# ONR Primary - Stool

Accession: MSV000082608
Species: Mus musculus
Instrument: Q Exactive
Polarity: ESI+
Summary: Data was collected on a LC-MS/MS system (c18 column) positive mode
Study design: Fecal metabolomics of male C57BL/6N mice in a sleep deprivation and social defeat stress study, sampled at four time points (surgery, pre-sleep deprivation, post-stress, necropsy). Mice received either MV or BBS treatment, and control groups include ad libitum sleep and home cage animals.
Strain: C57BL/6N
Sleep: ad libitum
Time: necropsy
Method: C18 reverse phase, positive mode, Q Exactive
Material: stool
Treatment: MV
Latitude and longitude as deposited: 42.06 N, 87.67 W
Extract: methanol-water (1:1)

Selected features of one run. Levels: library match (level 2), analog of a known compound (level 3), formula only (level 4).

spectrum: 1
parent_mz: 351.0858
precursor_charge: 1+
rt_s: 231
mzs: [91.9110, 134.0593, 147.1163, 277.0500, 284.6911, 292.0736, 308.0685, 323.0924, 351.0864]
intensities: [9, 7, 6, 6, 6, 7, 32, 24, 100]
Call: Tentative composition C20H15O6+.
Peak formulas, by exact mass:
- 277.0500 = C17H9O4+ (loss of C3H6O2)
- 292.0736 = C18H12O4+•
- 308.0685 = C18H12O5+•
- 323.0924 = C19H15O5+ (loss of CO)
- 351.0864 = C20H15O6+ precursor

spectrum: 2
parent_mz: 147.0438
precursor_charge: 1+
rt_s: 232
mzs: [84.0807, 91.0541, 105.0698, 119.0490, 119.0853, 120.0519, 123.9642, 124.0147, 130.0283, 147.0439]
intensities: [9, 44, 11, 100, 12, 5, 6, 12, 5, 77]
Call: Composition C9H7O2+; not identified further.
Peak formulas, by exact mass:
- 91.0541 = C7H7+ (loss of C2O2)
- 119.0490 = C8H7O+ (loss of CO)
- 147.0439 = C9H7O2+ precursor

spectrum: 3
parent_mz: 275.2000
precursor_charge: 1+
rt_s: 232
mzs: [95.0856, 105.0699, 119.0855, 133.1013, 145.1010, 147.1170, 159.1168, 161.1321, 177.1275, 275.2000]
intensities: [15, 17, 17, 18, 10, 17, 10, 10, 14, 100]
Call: Composition C18H27O2+; not identified further. Likely class: Fatty Acyls.
Peak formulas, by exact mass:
- 95.0856 = C7H11+
- 105.0699 = C8H9+
- 119.0855 = C9H11+
- 133.1013 = C10H13+
- 145.1010 = C11H13+
- 147.1170 = C11H15+
- 159.1168 = C12H15+
- 161.1321 = C12H17+
- 177.1275 = C12H17O+ (loss of C6H10O)
- 275.2000 = C18H27O2+ precursor

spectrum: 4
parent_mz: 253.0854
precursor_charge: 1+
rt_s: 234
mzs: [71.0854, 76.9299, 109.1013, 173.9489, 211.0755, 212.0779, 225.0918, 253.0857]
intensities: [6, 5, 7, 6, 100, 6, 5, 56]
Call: Composition C16H13O3+; not identified further.
Peak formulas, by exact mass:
- 211.0755 = C14H11O2+ (loss of C2H2O)
- 253.0857 = C16H13O3+ precursor

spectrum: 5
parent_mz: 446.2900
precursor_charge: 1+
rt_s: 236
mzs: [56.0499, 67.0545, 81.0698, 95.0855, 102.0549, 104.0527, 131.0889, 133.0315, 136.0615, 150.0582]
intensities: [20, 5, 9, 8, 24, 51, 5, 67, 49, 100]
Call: Ion C23H44NO5S+, likely [M+H]+ of C23H43NO5S; structure open. Likely class: Carboxylic acids and derivatives.
Peak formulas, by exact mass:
- 56.0499 = C3H6N+
- 67.0545 = C5H7+
- 81.0698 = C6H9+
- 95.0855 = C7H11+
- 102.0549 = C4H8NO2+
- 104.0527 = C4H10NS+
- 131.0889 = C7H15S+
- 133.0315 = C5H9O2S+
- 150.0582 = C5H12NO2S+

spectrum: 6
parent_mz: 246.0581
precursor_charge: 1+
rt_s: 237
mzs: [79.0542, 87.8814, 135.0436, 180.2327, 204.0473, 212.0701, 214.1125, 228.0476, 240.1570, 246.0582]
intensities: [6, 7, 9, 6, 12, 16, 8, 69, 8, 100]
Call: Ion C13H12NO2S+, likely [M+H]+ of C13H11NO2S; structure open.
Peak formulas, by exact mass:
- 79.0542 = C6H7+
- 135.0436 = C8H7O2+
- 204.0473 = C11H10NOS+ (loss of C2H2O)
- 212.0701 = C13H10NO2+ (loss of H2S)
- 228.0476 = C13H10NOS+ (loss of H2O)
- 246.0582 = C13H12NO2S+ precursor

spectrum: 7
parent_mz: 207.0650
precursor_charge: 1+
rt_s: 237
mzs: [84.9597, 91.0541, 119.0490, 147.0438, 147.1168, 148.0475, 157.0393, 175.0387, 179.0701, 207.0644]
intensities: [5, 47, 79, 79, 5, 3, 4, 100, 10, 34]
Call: Putatively Sinapic acid (C11H12O5, [M+H-H2O]+): COc1cc(C=CC(=O)O)cc(OC)c1O. Belongs to Cinnamic acids and derivatives.
Peak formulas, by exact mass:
- 91.0541 = C7H7+ benzyl/tropylium
- 119.0490 = C8H7O+ (loss of C3H4O3)
- 147.0438 = C9H7O2+ coumaroyl acylium
- 175.0387 = C10H7O3+ (loss of CH4O)
- 179.0701 = C10H11O3+ (loss of CO)
- 207.0644 = C11H11O4+ precursor

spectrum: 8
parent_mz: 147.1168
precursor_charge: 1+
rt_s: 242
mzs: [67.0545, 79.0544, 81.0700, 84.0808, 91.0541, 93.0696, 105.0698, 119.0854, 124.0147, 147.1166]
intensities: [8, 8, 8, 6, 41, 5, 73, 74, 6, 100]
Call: Composition C11H15+; not identified further.
Peak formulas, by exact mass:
- 67.0545 = C5H7+ (loss of C6H8)
- 79.0544 = C6H7+ (loss of C5H8)
- 81.0700 = C6H9+ (loss of C5H6)
- 91.0541 = C7H7+ (loss of C4H8)
- 93.0696 = C7H9+ (loss of C4H6)
- 105.0698 = C8H9+ (loss of C3H6)
- 119.0854 = C9H11+ (loss of C2H4)
- 147.1166 = C11H15+ precursor

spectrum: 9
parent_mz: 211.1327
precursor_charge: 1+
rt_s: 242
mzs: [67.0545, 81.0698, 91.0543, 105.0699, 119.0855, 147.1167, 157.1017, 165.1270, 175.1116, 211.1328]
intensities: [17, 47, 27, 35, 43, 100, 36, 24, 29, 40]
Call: Composition C12H19O3+; not identified further.
Peak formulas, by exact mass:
- 67.0545 = C5H7+
- 81.0698 = C6H9+
- 91.0543 = C7H7+
- 105.0699 = C8H9+
- 119.0855 = C9H11+ (loss of C3H8O3)
- 147.1167 = C11H15+ (loss of CH2O2 + H2O)
- 157.1017 = C12H13+ (loss of 3 H2O)
- 165.1270 = C11H17O+ (loss of CH2O2)
- 175.1116 = C12H15O+ (loss of 2 H2O)
- 211.1328 = C12H19O3+ precursor

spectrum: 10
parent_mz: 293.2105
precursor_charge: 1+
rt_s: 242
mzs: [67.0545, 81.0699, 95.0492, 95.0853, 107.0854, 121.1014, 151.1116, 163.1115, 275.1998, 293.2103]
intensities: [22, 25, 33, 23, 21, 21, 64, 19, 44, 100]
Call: Composition C18H29O3+; not identified further.
Peak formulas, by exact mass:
- 67.0545 = C5H7+
- 81.0699 = C6H9+
- 95.0492 = C6H7O+
- 95.0853 = C7H11+
- 107.0854 = C8H11+
- 121.1014 = C9H13+
- 151.1116 = C10H15O+
- 163.1115 = C11H15O+
- 275.1998 = C18H27O2+ (loss of H2O)
- 293.2103 = C18H29O3+ precursor

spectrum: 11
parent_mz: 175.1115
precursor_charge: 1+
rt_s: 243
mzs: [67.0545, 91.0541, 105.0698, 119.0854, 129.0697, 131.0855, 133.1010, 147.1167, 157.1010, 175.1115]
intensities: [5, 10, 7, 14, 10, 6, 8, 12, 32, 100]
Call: Composition C12H15O+; not identified further. Possibly formed in the source.
Peak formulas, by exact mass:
- 67.0545 = C5H7+
- 91.0541 = C7H7+ (loss of C5H8O)
- 105.0698 = C8H9+ (loss of C4H6O)
- 119.0854 = C9H11+ (loss of C3H4O)
- 129.0697 = C10H9+ (loss of C2H6O)
- 131.0855 = C10H11+ (loss of C2H4O)
- 133.1010 = C10H13+ (loss of C2H2O)
- 147.1167 = C11H15+ (loss of CO)
- 157.1010 = C12H13+ (loss of H2O)
- 175.1115 = C12H15O+ precursor

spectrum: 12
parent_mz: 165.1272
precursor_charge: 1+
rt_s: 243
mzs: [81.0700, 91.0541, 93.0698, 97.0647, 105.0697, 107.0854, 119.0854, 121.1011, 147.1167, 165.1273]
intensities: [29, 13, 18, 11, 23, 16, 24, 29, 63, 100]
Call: Composition C11H17O+; not identified further. Likely class: Organooxygen compounds.
Peak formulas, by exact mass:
- 81.0700 = C6H9+ (loss of C5H8O)
- 91.0541 = C7H7+ (loss of C4H10O)
- 93.0698 = C7H9+ (loss of C4H8O)
- 97.0647 = C6H9O+ (loss of C5H8)
- 105.0697 = C8H9+ (loss of C3H8O)
- 107.0854 = C8H11+ (loss of C3H6O)
- 119.0854 = C9H11+ (loss of C2H6O)
- 121.1011 = C9H13+ (loss of C2H4O)
- 147.1167 = C11H15+ (loss of H2O)
- 165.1273 = C11H17O+ precursor

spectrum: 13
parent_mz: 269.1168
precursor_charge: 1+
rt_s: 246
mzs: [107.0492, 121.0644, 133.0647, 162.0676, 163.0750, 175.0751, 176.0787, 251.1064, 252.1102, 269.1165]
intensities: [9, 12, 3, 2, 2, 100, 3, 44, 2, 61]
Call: Composition C17H17O3+; not identified further.
Peak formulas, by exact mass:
- 107.0492 = C7H7O+
- 121.0644 = C8H9O+
- 175.0751 = C11H11O2+ (loss of C6H6O)
- 251.1064 = C17H15O2+ (loss of H2O)
- 269.1165 = C17H17O3+ precursor

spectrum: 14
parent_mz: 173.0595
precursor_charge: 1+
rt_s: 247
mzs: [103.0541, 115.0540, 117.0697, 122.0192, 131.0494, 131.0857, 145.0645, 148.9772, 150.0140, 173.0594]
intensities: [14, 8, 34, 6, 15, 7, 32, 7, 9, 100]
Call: Composition C11H9O2+; not identified further.
Peak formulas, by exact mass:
- 103.0541 = C8H7+ (loss of C3H2O2)
- 115.0540 = C9H7+ (loss of C2H2O2)
- 117.0697 = C9H9+ (loss of C2O2)
- 131.0494 = C9H7O+ (loss of C2H2O)
- 145.0645 = C10H9O+ (loss of CO)
- 173.0594 = C11H9O2+ precursor

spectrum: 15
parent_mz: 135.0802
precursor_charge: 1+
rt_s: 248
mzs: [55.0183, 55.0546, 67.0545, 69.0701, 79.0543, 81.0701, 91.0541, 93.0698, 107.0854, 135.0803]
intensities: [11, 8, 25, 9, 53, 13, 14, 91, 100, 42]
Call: Composition C9H11O+; not identified further.
Peak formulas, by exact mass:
- 55.0183 = C3H3O+ (loss of C6H8)
- 55.0546 = C4H7+ (loss of C5H4O)
- 67.0545 = C5H7+ (loss of C4H4O)
- 69.0701 = C5H9+ (loss of C4H2O)
- 79.0543 = C6H7+ (loss of C3H4O)
- 81.0701 = C6H9+ (loss of C3H2O)
- 91.0541 = C7H7+ (loss of C2H4O)
- 93.0698 = C7H9+ (loss of C2H2O)
- 107.0854 = C8H11+ (loss of CO)
- 135.0803 = C9H11O+ precursor

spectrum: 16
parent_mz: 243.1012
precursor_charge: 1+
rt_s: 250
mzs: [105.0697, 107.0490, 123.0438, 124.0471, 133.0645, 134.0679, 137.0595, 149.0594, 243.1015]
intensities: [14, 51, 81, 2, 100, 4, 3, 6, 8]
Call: Putatively Equol (C15H14O3, [M+H]+): Oc1ccc(C2COc3cc(O)ccc3C2)cc1. Compound class: Phenylpropanoids and polyketides > Isoflavonoids.
Peak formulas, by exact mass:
- 105.0697 = C8H9+
- 107.0490 = C7H7O+ hydroxybenzyl
- 123.0438 = C7H7O2+
- 133.0645 = C9H9O+
- 137.0595 = C8H9O2+
- 149.0594 = C9H9O2+ (*C1COc2cc(O)ccc2C1)
- 243.1015 = C15H15O3+ precursor

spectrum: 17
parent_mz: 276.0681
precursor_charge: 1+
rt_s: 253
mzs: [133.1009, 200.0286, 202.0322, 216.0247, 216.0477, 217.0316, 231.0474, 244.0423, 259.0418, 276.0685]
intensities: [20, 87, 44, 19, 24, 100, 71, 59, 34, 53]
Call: Composition C14H14NO3S+; not identified further.
Peak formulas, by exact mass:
- 200.0286 = C12H8OS+•
- 202.0322 = C11H8NOS+ (loss of C3H6O2)
- 216.0247 = C12H8O2S+•
- 216.0477 = C12H10NOS+ (loss of C2H4O2)
- 217.0316 = C12H9O2S+ (loss of C2H5NO)
- 231.0474 = C13H11O2S+ (loss of CH3NO)
- 244.0423 = C13H10NO2S+ (loss of CH4O)
- 259.0418 = C14H11O3S+ (loss of NH3)
- 276.0685 = C14H14NO3S+ precursor

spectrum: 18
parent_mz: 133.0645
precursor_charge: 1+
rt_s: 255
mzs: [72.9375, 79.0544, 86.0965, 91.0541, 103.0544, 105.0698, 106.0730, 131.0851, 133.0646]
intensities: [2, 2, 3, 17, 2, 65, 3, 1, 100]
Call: Composition C9H9O+; not identified further.
Peak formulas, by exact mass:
- 91.0541 = C7H7+ (loss of C2H2O)
- 105.0698 = C8H9+ (loss of CO)
- 133.0646 = C9H9O+ precursor

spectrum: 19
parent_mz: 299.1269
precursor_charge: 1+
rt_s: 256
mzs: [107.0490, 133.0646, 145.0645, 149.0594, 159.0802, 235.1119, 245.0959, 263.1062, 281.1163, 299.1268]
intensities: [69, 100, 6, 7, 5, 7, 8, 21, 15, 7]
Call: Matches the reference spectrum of Enterolactone. Formula C18H18O4, ion [M+H]+, structure O=C1OCC(Cc2cccc(O)c2)C1Cc1cccc(O)c1. Belongs to Lignans, neolignans and related compounds > Furanoid lignans.
Peak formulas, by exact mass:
- 107.0490 = C7H7O+ (*Cc1cccc(O)c1)
- 133.0646 = C9H9O+
- 145.0645 = C10H9O+
- 149.0594 = C9H9O2+
- 159.0802 = C11H11O+
- 235.1119 = C17H15O+ (loss of CH2O2 + H2O)
- 245.0959 = C18H13O+ (loss of 3 H2O)
- 263.1062 = C18H15O2+ (loss of 2 H2O)
- 281.1163 = C18H17O3+ (loss of H2O)
- 299.1268 = C18H19O4+ precursor

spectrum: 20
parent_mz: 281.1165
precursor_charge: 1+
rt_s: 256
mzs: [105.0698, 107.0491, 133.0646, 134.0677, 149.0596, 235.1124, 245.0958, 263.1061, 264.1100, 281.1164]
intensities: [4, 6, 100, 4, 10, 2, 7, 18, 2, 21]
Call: Composition C18H17O3+; not identified further. Likely class: Furanoid lignans.
Peak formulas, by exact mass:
- 107.0491 = C7H7O+
- 133.0646 = C9H9O+
- 149.0596 = C9H9O2+
- 245.0958 = C18H13O+ (loss of 2 H2O)
- 263.1061 = C18H15O2+ (loss of H2O)
- 281.1164 = C18H17O3+ precursor
Ranked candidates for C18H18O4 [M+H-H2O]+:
- Enterolactone, O=C1OCC(Cc2cccc(O)c2)C1Cc1cccc(O)c1: 0.30
- other: 0.70

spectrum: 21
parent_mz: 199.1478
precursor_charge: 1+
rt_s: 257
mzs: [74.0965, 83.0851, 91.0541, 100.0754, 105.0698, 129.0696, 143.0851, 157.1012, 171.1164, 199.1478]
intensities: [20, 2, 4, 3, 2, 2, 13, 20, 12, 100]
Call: Composition C15H19+; not identified further.
Peak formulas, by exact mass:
- 83.0851 = C6H11+
- 91.0541 = C7H7+
- 105.0698 = C8H9+ (loss of C7H10)
- 129.0696 = C10H9+ (loss of C5H10)
- 143.0851 = C11H11+ (loss of C4H8)
- 157.1012 = C12H13+ (loss of C3H6)
- 171.1164 = C13H15+ (loss of C2H4)
- 199.1478 = C15H19+ precursor

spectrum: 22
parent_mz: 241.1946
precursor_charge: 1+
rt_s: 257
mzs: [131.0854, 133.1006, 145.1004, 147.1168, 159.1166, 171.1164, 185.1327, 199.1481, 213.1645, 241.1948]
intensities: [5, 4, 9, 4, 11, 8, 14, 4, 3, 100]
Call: Composition C18H25+; not identified further.
Peak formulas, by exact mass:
- 131.0854 = C10H11+
- 133.1006 = C10H13+
- 145.1004 = C11H13+ (loss of C7H12)
- 147.1168 = C11H15+ (loss of C7H10)
- 159.1166 = C12H15+ (loss of C6H10)
- 171.1164 = C13H15+ (loss of C5H10)
- 185.1327 = C14H17+ (loss of C4H8)
- 199.1481 = C15H19+ (loss of C3H6)
- 213.1645 = C16H21+ (loss of C2H4)
- 241.1948 = C18H25+ precursor

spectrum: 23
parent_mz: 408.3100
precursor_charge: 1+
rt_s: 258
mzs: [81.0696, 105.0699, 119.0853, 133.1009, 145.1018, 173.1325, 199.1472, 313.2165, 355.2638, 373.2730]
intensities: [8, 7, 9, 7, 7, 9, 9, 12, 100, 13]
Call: Composition C24H42NO4+; not identified further. Likely class: Steroids and steroid derivatives.
Peak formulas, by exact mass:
- 81.0696 = C6H9+
- 105.0699 = C8H9+
- 119.0853 = C9H11+
- 133.1009 = C10H13+
- 145.1018 = C11H13+
- 173.1325 = C13H17+
- 199.1472 = C15H19+
- 313.2165 = C21H29O2+ (loss of C3H13NO2)
- 355.2638 = C24H35O2+ (loss of 2 H2O + NH3)
- 373.2730 = C24H37O3+ (loss of H2O + NH3)
Ranked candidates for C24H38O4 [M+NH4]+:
- Apocholic acid, CC(CCC(=O)O)C1CCC2=C3CCC4CC(O)CCC4(C)C3CC(O)C21C: 0.37
- 7alpha-hydroxy-3-oxo-5beta-cholan-24-oate, CC(CCC(=O)O)C1CCC2C3C(O)CC4CC(=O)CCC4(C)C3CCC12C: 0.07
- other: 0.56

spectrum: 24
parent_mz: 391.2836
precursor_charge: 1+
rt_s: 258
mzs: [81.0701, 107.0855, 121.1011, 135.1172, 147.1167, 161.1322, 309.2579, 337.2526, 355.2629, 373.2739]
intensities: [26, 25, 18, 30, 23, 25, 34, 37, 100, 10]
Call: Composition C24H39O4+; not identified further. Likely class: Steroids and steroid derivatives.
Peak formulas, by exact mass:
- 81.0701 = C6H9+
- 107.0855 = C8H11+
- 121.1011 = C9H13+
- 135.1172 = C10H15+
- 147.1167 = C11H15+
- 161.1322 = C12H17+
- 309.2579 = C23H33+ (loss of CH6O4)
- 337.2526 = C24H33O+ (loss of 3 H2O)
- 355.2629 = C24H35O2+ (loss of 2 H2O)
- 373.2739 = C24H37O3+ (loss of H2O)

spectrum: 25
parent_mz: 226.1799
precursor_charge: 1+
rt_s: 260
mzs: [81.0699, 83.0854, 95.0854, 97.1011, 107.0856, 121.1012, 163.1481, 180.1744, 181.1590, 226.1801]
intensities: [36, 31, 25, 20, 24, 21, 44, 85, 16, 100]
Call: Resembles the [M+H-H2O]+ spectrum of FA 13:1;O2 (m/z 227.1642); the precursor differs by +HN -O. Ion formula C13H24NO2+. Most simply O replaced by NH (such as acid to amide), position undetermined. The scaffold is a hypothesis.
Peak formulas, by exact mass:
- 81.0699 = C6H9+
- 83.0854 = C6H11+
- 95.0854 = C7H11+
- 97.1011 = C7H13+
- 107.0856 = C8H11+
- 121.1012 = C9H13+
- 163.1481 = C12H19+ (loss of CH5NO2)
- 180.1744 = C12H22N+ (loss of CH2O2)
- 181.1590 = C12H21O+ (loss of CH3NO)
- 226.1801 = C13H24NO2+ precursor

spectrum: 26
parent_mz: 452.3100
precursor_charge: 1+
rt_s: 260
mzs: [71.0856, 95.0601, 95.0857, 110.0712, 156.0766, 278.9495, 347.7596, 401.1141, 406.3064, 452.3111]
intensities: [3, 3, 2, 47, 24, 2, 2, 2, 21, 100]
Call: Ion C24H42N3O5+, likely [M+H]+ of C24H41N3O5; structure open. Likely class: Carboxylic acids and derivatives.
Peak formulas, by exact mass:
- 71.0856 = C5H11+
- 95.0601 = C5H7N2+
- 95.0857 = C7H11+
- 110.0712 = C5H8N3+
- 156.0766 = C6H10N3O2+
- 406.3064 = C23H40N3O3+ (loss of CH2O2)
- 452.3111 = C24H42N3O5+ precursor
Ranked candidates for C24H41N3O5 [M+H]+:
- O=C(O)CCCCCCCCCCCCCCCCC(=O)NC(Cc1cnc[nH]1)C(=O)O (in silico): 0.12
- O=C(CCCCCCCC1OC1CCCCCCCCO)NC(Cc1cnc[nH]1)C(=O)O (in silico): 0.04
- other: 0.84

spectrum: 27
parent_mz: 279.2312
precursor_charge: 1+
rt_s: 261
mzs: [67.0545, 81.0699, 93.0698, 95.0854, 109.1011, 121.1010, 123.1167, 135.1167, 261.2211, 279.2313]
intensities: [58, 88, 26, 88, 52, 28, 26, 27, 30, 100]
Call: Composition C18H31O2+; not identified further. Likely class: Fatty Acyls.
Peak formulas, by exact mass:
- 67.0545 = C5H7+
- 81.0699 = C6H9+
- 93.0698 = C7H9+
- 95.0854 = C7H11+
- 109.1011 = C8H13+
- 121.1010 = C9H13+
- 123.1167 = C9H15+
- 135.1167 = C10H15+
- 261.2211 = C18H29O+ (loss of H2O)
- 279.2313 = C18H31O2+ precursor

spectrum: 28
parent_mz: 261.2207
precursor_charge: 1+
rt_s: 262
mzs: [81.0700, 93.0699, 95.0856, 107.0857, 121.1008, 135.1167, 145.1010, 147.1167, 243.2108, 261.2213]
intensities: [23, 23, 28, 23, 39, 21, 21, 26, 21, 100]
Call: Composition C18H29O+; not identified further.
Peak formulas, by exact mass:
- 81.0700 = C6H9+
- 93.0699 = C7H9+
- 95.0856 = C7H11+
- 107.0857 = C8H11+
- 121.1008 = C9H13+
- 135.1167 = C10H15+
- 145.1010 = C11H13+
- 147.1167 = C11H15+
- 243.2108 = C18H27+ (loss of H2O)
- 261.2213 = C18H29O+ precursor

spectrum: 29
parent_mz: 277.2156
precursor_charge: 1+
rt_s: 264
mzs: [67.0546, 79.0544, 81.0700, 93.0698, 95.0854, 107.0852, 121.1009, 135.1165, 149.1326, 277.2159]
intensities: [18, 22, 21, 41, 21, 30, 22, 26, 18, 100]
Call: Composition C18H29O2+; not identified further.
Peak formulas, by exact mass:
- 67.0546 = C5H7+
- 79.0544 = C6H7+
- 81.0700 = C6H9+
- 93.0698 = C7H9+
- 95.0854 = C7H11+
- 107.0852 = C8H11+
- 121.1009 = C9H13+
- 135.1165 = C10H15+
- 149.1326 = C11H17+
- 277.2159 = C18H29O2+ precursor

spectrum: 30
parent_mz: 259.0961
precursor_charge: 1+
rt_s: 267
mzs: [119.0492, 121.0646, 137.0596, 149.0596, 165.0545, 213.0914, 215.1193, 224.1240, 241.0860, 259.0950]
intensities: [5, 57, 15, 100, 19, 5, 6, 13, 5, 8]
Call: O-Desmethylangolensin, CC(C(=O)c1ccc(O)cc1O)c1ccc(O)cc1; C15H14O4, [M+H]+. No standard was run. Likely class: Stilbenes.
Peak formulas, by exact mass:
- 119.0492 = C8H7O+
- 121.0646 = C8H9O+ (*C(C)c1ccc(O)cc1)
- 137.0596 = C8H9O2+
- 149.0596 = C9H9O2+ (*C(=O)C(C)c1ccc(O)cc1)
- 165.0545 = C9H9O3+ (*C(C)C(=O)c1ccc(O)cc1O)
- 213.0914 = C14H13O2+ (loss of CH2O2)
- 241.0860 = C15H13O3+ (loss of H2O)
- 259.0950 = C15H15O4+ precursor
Ranked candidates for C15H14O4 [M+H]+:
- O-Desmethylangolensin, CC(C(=O)c1ccc(O)cc1O)c1ccc(O)cc1: 0.97
- other: 0.03

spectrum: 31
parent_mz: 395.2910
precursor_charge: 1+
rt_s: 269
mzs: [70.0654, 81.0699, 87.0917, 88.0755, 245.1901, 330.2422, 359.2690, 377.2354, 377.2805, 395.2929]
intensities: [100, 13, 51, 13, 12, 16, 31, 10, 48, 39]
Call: Composition C22H39N2O4+; not identified further.
Peak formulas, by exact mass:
- 70.0654 = C4H8N+
- 81.0699 = C6H9+
- 87.0917 = C4H11N2+
- 88.0755 = C4H10NO+
- 245.1901 = C17H25O+
- 330.2422 = C21H32NO2+ (loss of CH7NO2)
- 359.2690 = C22H35N2O2+ (loss of 2 H2O)
- 377.2805 = C22H37N2O3+ (loss of H2O)
- 395.2929 = C22H39N2O4+ precursor

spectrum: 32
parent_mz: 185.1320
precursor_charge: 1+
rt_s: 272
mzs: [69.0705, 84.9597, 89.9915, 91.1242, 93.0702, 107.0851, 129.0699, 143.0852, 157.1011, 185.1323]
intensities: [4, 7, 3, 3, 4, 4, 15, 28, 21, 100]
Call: Composition C14H17+; not identified further.
Peak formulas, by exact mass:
- 69.0705 = C5H9+
- 93.0702 = C7H9+ (loss of C7H8)
- 107.0851 = C8H11+ (loss of C6H6)
- 129.0699 = C10H9+ (loss of C4H8)
- 143.0852 = C11H11+ (loss of C3H6)
- 157.1011 = C12H13+ (loss of C2H4)
- 185.1323 = C14H17+ precursor

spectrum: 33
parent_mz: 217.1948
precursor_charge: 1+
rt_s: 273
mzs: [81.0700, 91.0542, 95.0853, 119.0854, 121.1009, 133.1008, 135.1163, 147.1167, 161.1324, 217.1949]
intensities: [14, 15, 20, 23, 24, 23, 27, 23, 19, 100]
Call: Composition C16H25+; not identified further.
Peak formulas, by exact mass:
- 81.0700 = C6H9+
- 91.0542 = C7H7+
- 95.0853 = C7H11+
- 119.0854 = C9H11+ (loss of C7H14)
- 121.1009 = C9H13+ (loss of C7H12)
- 133.1008 = C10H13+ (loss of C6H12)
- 135.1163 = C10H15+ (loss of C6H10)
- 147.1167 = C11H15+ (loss of C5H10)
- 161.1324 = C12H17+ (loss of C4H8)
- 217.1949 = C16H25+ precursor

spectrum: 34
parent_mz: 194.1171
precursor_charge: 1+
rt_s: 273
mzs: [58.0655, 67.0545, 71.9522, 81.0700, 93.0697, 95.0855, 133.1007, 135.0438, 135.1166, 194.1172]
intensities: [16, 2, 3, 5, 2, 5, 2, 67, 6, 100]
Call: Composition C11H16NO2+; not identified further.
Peak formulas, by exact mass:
- 58.0655 = C3H8N+
- 81.0700 = C6H9+
- 95.0855 = C7H11+ (loss of C4H5NO2)
- 135.0438 = C8H7O2+ (loss of C3H9N)
- 135.1166 = C10H15+ (loss of CHNO2)
- 194.1172 = C11H16NO2+ precursor
Ranked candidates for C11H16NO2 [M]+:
- (4-carboxyphenyl)methyl-trimethylazanium, C[N+](C)(C)Cc1ccc(C(=O)O)cc1: 0.30
- other: 0.70

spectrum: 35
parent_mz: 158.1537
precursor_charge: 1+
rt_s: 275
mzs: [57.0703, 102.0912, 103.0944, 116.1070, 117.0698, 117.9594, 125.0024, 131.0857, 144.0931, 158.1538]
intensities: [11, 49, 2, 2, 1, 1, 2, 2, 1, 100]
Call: Ion C9H20NO+, likely [M+H]+ of C9H19NO; structure open.
Peak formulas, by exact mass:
- 57.0703 = C4H9+
- 102.0912 = C5H12NO+ (loss of C4H8)
- 158.1538 = C9H20NO+ precursor

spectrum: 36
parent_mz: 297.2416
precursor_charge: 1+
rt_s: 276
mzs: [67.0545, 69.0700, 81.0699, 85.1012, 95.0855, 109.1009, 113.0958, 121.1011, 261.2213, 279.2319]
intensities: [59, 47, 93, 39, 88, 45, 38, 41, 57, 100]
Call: Composition C18H33O3+; not identified further.
Peak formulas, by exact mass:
- 67.0545 = C5H7+
- 69.0700 = C5H9+
- 81.0699 = C6H9+
- 85.1012 = C6H13+
- 95.0855 = C7H11+
- 109.1009 = C8H13+
- 113.0958 = C7H13O+
- 121.1011 = C9H13+
- 261.2213 = C18H29O+ (loss of 2 H2O)
- 279.2319 = C18H31O2+ (loss of H2O)

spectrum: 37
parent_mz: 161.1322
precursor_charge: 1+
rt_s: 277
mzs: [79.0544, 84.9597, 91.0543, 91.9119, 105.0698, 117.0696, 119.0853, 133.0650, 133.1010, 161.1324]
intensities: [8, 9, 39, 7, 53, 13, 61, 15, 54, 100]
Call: Composition C12H17+; not identified further.
Peak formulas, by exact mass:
- 79.0544 = C6H7+ (loss of C6H10)
- 91.0543 = C7H7+ (loss of C5H10)
- 105.0698 = C8H9+ (loss of C4H8)
- 117.0696 = C9H9+ (loss of C3H8)
- 119.0853 = C9H11+ (loss of C3H6)
- 133.1010 = C10H13+ (loss of C2H4)
- 161.1324 = C12H17+ precursor

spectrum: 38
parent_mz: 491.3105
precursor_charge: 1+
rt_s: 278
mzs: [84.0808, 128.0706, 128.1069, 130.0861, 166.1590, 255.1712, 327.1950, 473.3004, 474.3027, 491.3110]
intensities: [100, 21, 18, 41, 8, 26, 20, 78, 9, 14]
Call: Tentative composition C27H43N2O6+.
Peak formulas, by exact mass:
- 84.0808 = C5H10N+
- 128.0706 = C6H10NO2+
- 128.1069 = C7H14NO+
- 130.0861 = C6H12NO2+
- 166.1590 = C11H20N+
- 255.1712 = C13H23N2O3+
- 327.1950 = C21H27O3+
- 473.3004 = C27H41N2O5+ (loss of H2O)
- 491.3110 = C27H43N2O6+ precursor
